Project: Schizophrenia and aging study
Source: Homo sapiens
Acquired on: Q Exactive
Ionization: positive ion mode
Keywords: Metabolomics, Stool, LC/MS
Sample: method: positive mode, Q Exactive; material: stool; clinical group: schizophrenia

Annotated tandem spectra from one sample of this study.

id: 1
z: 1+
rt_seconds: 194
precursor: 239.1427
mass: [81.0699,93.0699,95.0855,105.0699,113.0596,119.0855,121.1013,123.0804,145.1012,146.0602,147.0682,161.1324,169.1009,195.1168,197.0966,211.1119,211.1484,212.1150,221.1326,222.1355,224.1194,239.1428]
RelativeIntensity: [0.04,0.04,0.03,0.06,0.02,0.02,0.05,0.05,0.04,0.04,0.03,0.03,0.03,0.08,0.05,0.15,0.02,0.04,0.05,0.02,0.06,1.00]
assignment: ["C6H9+","C7H9+","C7H11+","C8H9+",null,"C9H11+","C9H13+","C8H11O+","C11H13+ (loss of C6H6O)",null,null,null,"C13H13+ (loss of C4H6O)","C15H15+ (loss of C2H4O)","C14H13O+ (loss of C3H6)","C15H15O+ (loss of C2H4)","C16H19+ (loss of CO)",null,"C17H17+ (loss of H2O)",null,"C16H16O+•","C17H19O+ (precursor)"]
Annotation: Best ion formula, uncertain: C17H19O+.

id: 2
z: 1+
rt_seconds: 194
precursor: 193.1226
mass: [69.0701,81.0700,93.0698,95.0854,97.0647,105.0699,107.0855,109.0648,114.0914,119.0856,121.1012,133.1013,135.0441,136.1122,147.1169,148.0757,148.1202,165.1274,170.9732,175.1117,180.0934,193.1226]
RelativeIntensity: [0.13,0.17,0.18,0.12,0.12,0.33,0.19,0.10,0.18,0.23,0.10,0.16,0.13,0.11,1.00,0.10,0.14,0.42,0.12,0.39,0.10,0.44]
assignment: ["C5H9+","C6H9+","C7H9+","C7H11+ (loss of C5H6O2)","C6H9O+ (loss of C6H8O)","C8H9+ (loss of C4H8O2)","C8H11+ (loss of C4H6O2)","C7H9O+ (loss of C5H8O)",null,"C9H11+ (loss of C3H6O2)","C9H13+ (loss of C3H4O2)","C10H13+ (loss of C2H4O2)","C8H7O2+ (loss of C4H10)",null,"C11H15+ (loss of CH2O2)",null,null,"C11H17O+ (loss of CO)",null,"C12H15O+ (loss of H2O)",null,"C12H17O2+ (precursor)"]
Annotation: The ion is C12H17O2+. May be an in-source fragment.

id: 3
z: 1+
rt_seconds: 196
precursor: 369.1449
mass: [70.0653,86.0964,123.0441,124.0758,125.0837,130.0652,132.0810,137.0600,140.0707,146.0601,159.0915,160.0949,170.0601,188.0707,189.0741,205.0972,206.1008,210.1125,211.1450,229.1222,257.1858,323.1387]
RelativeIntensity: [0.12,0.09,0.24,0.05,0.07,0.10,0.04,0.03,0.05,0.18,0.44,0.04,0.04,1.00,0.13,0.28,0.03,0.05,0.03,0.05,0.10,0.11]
assignment: ["C4H8N+","C5H12N+","C7H7O2+","C7H10NO+",null,"C9H8N+",null,null,"C7H10NO2+","C9H8NO+","C10H11N2+",null,null,"C11H10NO2+",null,"C11H13N2O2+",null,"C11H16NO3+",null,"C15H17O2+",null,"C19H19N2O3+ (loss of CH2O2)"]
Annotation: Likely formula C20H20N2O5 ([M+H]+, ion C20H21N2O5+).
Ranked candidates for C20H20N2O5 [M+H]+: O=C(CCc1ccc(O)c(O)c1)NC(Cc1c[nH]c2ccccc12)C(=O)O (in silico) 0.20 | not listed 0.80

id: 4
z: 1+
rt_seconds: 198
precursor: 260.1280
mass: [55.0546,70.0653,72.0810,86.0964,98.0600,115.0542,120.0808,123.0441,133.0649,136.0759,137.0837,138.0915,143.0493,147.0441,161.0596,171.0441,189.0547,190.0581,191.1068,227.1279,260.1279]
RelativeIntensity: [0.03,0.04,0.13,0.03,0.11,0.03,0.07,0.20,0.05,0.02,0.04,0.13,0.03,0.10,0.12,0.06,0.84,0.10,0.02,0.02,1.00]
assignment: [null,null,null,null,"C5H8NO+","C9H7+",null,"C7H7O2+","C9H9O+","C8H10NO+",null,null,"C10H7O+","C9H7O2+","C10H9O2+ (loss of C5H9NO)","C11H7O2+ (loss of C4H11NO)","C11H9O3+ (loss of C4H9N)",null,null,null,"C15H18NO3+ (precursor)"]
Annotation: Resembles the [M+H]+ spectrum of Piperyline (O=C(C=CC=Cc1ccc2c(c1)OCO2)N1CCCC1, m/z 272.1281); the precursor differs by -C. Formula C15H17NO3, [M+H]+. Treat the relationship as a lead only.

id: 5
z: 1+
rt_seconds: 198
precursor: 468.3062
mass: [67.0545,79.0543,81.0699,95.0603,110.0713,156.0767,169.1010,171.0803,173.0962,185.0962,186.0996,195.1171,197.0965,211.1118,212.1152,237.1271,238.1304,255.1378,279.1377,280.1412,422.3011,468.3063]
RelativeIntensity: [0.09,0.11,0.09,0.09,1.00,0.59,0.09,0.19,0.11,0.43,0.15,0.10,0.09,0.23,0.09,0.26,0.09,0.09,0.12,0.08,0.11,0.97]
assignment: ["C5H7+","C6H7+","C6H9+","C5H7N2+","C5H8N3+","C6H10N3O2+","C13H13+","C12H11O+","C12H13O+","C13H13O+",null,"C15H15+","C14H13O+","C15H15O+",null,"C17H17O+",null,"C17H19O2+",null,null,"C23H40N3O4+ (loss of CH2O2)","C24H42N3O6+ (precursor)"]
Annotation: Best ion formula, uncertain: C24H42N3O6+.
Ranked candidates for C24H41N3O6 [M+H]+: CCCCCCCCC1OOC(CCCCCCCC(=O)NC(Cc2cnc[nH]2)C(=O)O)O1 (in silico) 0.11 | not listed 0.89

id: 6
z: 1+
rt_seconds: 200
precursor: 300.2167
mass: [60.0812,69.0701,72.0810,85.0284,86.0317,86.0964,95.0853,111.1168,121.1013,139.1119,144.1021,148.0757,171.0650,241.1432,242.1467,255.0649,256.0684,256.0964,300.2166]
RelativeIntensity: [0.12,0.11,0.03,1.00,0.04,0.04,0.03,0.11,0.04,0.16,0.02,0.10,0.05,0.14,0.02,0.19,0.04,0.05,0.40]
assignment: ["C3H10N+","C5H9+",null,"C4H5O2+",null,"C5H12N+",null,"C8H15+",null,"C9H15O+",null,"C9H10NO+","C8H11O4+","C13H21O4+ (loss of C3H9N)",null,null,null,null,"C16H30NO4+ (precursor)"]
Annotation: Level 3: CAR 9:1 | C16H29NO4 | [M+H]+.

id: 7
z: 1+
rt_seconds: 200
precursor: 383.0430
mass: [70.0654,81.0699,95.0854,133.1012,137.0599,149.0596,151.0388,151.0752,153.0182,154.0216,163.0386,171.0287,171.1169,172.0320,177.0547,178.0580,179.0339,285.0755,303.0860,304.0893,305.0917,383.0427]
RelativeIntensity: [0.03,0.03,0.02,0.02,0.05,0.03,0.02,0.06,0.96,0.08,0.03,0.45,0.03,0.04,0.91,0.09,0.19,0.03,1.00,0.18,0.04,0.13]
assignment: [null,null,null,null,"C8H9O2+",null,null,"C9H11O2+","C7H5O4+",null,null,"C7H7O5+",null,null,"C10H9O3+",null,"C9H7O4+",null,"C16H15O6+ (loss of SO3)",null,null,"C16H15O9S+ (precursor)"]
Annotation: Likely formula C16H14O9S ([M+H]+, ion C16H15O9S+).
Ranked candidates for C16H14O9S [M+H]+: hesperetin 3'-O-sulfate, COc1ccc(C2CC(=O)c3c(O)cc(O)cc3O2)cc1OS(=O)(=O)O 0.08 | Hesperetin 5-sulfate, COc1ccc(C2CC(=O)c3c(cc(O)cc3OS(=O)(=O)O)O2)cc1O 0.03 | COc1ccc(C=CC(=O)c2c(O)cc(O)cc2O)cc1OS(=O)(=O)O 0.03 | not listed 0.86

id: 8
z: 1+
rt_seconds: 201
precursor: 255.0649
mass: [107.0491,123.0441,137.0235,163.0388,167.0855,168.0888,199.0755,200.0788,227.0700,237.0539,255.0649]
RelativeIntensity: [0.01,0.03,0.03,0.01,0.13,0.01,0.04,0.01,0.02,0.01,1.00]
assignment: [null,"C7H7O2+","C7H5O3+","C9H7O3+ (loss of C6H4O)","C13H11+ (loss of C2O4)",null,"C13H11O2+ (loss of C2O2)",null,"C14H11O3+ (loss of CO)","C15H9O3+ (loss of H2O)","C15H11O4+ (precursor)"]
Annotation: The ion is C15H11O4+.

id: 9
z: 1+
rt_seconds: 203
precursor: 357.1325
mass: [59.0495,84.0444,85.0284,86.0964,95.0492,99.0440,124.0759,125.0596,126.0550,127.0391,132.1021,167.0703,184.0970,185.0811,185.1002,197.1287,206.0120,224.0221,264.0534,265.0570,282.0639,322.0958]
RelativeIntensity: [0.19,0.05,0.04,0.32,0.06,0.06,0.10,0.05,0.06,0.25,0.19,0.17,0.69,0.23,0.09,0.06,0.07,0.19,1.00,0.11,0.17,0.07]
assignment: ["C3H7O+","C4H6NO+","C4H5O2+",null,"C6H7O+","C5H7O2+","C7H10NO+","C7H9O2+","C6H8NO2+","C6H7O3+",null,"C9H11O3+","C9H14NO3+","C9H13O4+",null,null,null,"C6H10NO6S+","C9H14NO6S+ (loss of C3H11NO2)",null,"C9H16NO7S+ (loss of C3H9NO)","C12H20NO7S+ (loss of H2O + NH3)"]
Annotation: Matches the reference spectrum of topiramate. Formula C12H21NO8S, ion [M+NH4]+, structure CC1(C)OC2COC3(COS(N)(=O)=O)OC(C)(C)OC3C2O1. No standard was run, so an isomer is possible.

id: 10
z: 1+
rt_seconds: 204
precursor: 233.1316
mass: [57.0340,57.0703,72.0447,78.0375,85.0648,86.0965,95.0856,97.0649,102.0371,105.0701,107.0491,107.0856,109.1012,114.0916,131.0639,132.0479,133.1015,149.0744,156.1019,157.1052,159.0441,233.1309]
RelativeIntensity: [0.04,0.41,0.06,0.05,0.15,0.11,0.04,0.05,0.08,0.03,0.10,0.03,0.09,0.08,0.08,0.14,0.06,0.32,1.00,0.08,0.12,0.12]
assignment: ["C3H5O+","C4H9+","C3H6NO+","C2H8NS+","C5H9O+","C5H12N+",null,"C6H9O+","C4H8NS+",null,"C7H7O+",null,"C8H13+","C6H12NO+","C5H11N2S+","C5H10NOS+","C10H13+","C5H13N2OS+ (loss of C5H8O)","C8H14NO2+ (loss of C2H7NS)",null,null,"C10H21N2O2S+ (precursor)"]
Annotation: Likely formula C10H20N2O2S ([M+H]+, ion C10H21N2O2S+).
Ranked candidates for C10H20N2O2S [M+H]+: CCC(C)C(=O)NCCC(=O)NCCS (in silico) 0.15 | not listed 0.85

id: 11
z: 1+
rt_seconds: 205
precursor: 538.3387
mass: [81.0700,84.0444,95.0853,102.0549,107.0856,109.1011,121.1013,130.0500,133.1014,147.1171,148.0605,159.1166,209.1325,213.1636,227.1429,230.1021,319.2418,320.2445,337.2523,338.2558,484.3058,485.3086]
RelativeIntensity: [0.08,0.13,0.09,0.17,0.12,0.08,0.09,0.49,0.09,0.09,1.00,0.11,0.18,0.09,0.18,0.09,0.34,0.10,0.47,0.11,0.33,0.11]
assignment: [null,"C4H6NO+","C7H11+","C4H8NO2+","C8H11+","C8H13+",null,"C5H8NO3+","C10H13+","C11H15+","C5H10NO4+","C12H15+","C16H17+","C16H21+","C16H19O+","C10H16NO5+",null,null,null,null,"C29H42NO5+ (loss of 3 H2O)",null]
Annotation: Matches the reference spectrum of Glu-CA. Formula C29H47NO8, ion [M+H]+, structure CC(CCC(=O)NC(CCC(=O)O)C(=O)O)C1CCC2C3C(O)CC4CC(O)CCC4(C)C3CC(O)C12C. The isomer Glu-aMCA (CC(CCC(=O)NC(CCC(=O)O)C(=O)O)C1CCC2C3C(O)C(O)C4CC(O)CCC4(C)C3CCC12C) fits about as well.

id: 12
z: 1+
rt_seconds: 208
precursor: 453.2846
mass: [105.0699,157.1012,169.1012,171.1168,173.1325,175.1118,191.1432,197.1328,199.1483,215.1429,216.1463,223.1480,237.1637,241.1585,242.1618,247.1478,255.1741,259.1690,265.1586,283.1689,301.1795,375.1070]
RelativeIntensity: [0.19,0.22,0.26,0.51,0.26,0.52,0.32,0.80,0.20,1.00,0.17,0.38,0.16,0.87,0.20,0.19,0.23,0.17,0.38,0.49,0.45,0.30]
assignment: ["C8H9+","C12H13+","C13H13+","C13H15+","C13H17+","C12H15O+","C13H19O+","C15H17+","C15H19+","C15H19O+",null,"C17H19+","C18H21+","C17H21O+",null,"C19H19+",null,"C17H23O2+",null,null,null,null]
Annotation: Likely formula C25H40O7 ([M+H]+, ion C25H41O7+).
Ranked candidates for C25H40O7 [M+H]+: CCC(C)(C)C(=O)OC1CC(C)C(O)C2=CC(O)C(C)C(CCC3CC(O)CC(=O)O3)C21 0.09 | CCC(C)(C)C(=O)OC1CC(CO)C=C2C=CC(C)C(CCC(O)CC(O)CC(=O)O)C21 0.07 | not listed 0.84
